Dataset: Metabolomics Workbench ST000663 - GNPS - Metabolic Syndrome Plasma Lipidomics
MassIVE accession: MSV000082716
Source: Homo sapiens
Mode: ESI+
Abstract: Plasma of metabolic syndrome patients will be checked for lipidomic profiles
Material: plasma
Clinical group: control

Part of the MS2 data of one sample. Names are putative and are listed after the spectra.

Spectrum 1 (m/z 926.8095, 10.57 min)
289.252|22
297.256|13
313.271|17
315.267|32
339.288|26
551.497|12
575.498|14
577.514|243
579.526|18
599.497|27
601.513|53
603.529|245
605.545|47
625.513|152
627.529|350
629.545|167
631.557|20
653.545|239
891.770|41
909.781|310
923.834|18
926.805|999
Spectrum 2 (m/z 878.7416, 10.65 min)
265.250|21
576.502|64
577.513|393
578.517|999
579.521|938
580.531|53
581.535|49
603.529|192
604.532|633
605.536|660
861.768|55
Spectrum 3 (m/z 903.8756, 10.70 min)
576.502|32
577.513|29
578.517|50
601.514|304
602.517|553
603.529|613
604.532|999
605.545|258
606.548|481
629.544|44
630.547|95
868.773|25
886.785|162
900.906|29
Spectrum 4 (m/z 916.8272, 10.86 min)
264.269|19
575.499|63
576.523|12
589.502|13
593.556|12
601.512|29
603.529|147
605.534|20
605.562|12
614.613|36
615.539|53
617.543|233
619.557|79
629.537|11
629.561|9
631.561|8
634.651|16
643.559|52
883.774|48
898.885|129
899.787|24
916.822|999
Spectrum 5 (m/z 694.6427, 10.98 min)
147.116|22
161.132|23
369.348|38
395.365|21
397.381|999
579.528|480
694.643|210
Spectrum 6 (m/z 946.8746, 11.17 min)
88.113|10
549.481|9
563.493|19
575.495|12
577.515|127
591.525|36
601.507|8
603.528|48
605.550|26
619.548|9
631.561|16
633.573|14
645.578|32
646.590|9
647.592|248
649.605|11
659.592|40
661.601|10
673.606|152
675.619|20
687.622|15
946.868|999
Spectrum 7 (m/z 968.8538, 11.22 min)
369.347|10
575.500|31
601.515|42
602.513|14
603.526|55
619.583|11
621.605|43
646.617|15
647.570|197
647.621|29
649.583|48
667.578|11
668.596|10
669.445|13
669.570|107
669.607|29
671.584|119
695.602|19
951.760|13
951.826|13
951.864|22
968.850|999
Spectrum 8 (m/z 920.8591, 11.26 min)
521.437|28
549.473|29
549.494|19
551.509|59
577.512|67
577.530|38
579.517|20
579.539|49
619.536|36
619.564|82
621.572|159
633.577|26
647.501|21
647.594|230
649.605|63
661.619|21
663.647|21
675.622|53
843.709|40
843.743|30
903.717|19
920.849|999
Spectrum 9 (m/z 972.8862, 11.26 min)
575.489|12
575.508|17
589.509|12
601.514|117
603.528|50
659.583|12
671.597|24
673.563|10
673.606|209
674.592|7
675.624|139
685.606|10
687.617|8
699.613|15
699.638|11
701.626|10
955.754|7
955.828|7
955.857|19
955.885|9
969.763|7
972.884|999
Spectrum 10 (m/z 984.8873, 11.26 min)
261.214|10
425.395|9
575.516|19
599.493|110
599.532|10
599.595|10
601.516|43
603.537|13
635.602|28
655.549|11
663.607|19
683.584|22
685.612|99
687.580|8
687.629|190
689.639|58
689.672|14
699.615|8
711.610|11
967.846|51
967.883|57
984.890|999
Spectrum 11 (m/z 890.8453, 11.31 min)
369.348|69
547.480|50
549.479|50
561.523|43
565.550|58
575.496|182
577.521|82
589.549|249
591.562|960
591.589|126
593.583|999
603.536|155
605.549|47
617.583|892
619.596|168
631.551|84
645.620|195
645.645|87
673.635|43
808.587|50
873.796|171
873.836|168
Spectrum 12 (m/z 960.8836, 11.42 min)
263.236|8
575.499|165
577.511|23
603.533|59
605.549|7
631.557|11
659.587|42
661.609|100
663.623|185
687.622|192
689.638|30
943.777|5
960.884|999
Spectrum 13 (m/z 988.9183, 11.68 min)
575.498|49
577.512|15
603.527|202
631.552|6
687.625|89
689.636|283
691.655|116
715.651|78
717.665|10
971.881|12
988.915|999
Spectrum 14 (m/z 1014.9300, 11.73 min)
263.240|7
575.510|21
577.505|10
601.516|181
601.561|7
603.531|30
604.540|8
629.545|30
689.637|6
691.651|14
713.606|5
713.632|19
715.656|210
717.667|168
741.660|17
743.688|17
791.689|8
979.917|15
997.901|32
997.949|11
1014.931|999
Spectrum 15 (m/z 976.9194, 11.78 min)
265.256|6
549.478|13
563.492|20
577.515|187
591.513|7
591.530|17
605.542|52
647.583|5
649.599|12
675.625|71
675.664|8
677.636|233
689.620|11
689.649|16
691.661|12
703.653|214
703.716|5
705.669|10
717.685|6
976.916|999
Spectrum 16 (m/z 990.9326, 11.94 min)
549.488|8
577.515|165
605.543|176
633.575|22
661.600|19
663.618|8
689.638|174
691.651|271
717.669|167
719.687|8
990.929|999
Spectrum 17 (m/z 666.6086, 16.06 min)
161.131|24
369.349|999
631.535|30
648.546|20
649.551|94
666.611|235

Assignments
1 (926.8095): Formula only (level 4): ion C59H108NO6+; adduct uncertain.
2 (878.7416): No annotation.
3 (903.8756): No annotation.
4 (916.8272): Precursor ion composition C58H110NO6+; no structure assigned.
5 (694.6427): SE 29:1/18:2, CCCCCC=CCC=CCCCCCCCC(=O)OC1CCC2(C)C(=CCC3C2CCC2(C)C(C(C)CCC(CC)C(C)C)CCC32)C1 or a close isomer (C47H80O2, [M+NH4]+). Class: Steroids and steroid derivatives.
Ranked candidates for C47H80O2 [M+NH4]+: SE 29:1/18:2, CCCCCC=CCC=CCCCCCCCC(=O)OC1CCC2(C)C(=CCC3C2CCC2(C)C(C(C)CCC(CC)C(C)C)CCC32)C1 0.46; CCCCCC1CC1CC1CC1CCCCCCCC(=O)OC1CCC2(C)C(=CCC3C2CCC2(C)C(C(C)CCCC(C)C)CCC32)C1 0.09; not listed 0.45
6 (946.8746): Level 3: TG 57:2 | C60H112O6 | [M+NH4]+.
7 (968.8538): Formula only (level 4): ion C62H114NO6+; adduct uncertain.
8 (920.8591): Ion formula C58H114NO6+; adduct and structure open. Class: Glycerolipids. Confidence 0.99.
9 (972.8862): [M+NH4]+ of TG 59:3, C62H114O6 (rule-based lipid annotation). Only the total of carbons and double bonds is known.
10 (984.8873): Ion formula C63H118NO6+; adduct and structure open.
11 (890.8453): Tentative composition C57H112NO5+.
12 (960.8836): Level 4: C61H118NO6+.
13 (988.9183): The ion is best explained as C63H122NO6+.
14 (1014.9300): [M+NH4]+ of TG 62:3, C65H120O6 (rule-based lipid annotation). Only the total of carbons and double bonds is known.
15 (976.9194): [M+NH4]+ of TG 59:1, C62H118O6 (rule-based lipid annotation). Sum composition; the individual chains are not resolved.
16 (990.9326): Level 4: C63H124NO6+.
17 (666.6086): Ion C45H80NO2+, likely [M+NH4]+ of C45H76O2; structure open. Class: Steroids and steroid derivatives. Confidence 0.98.
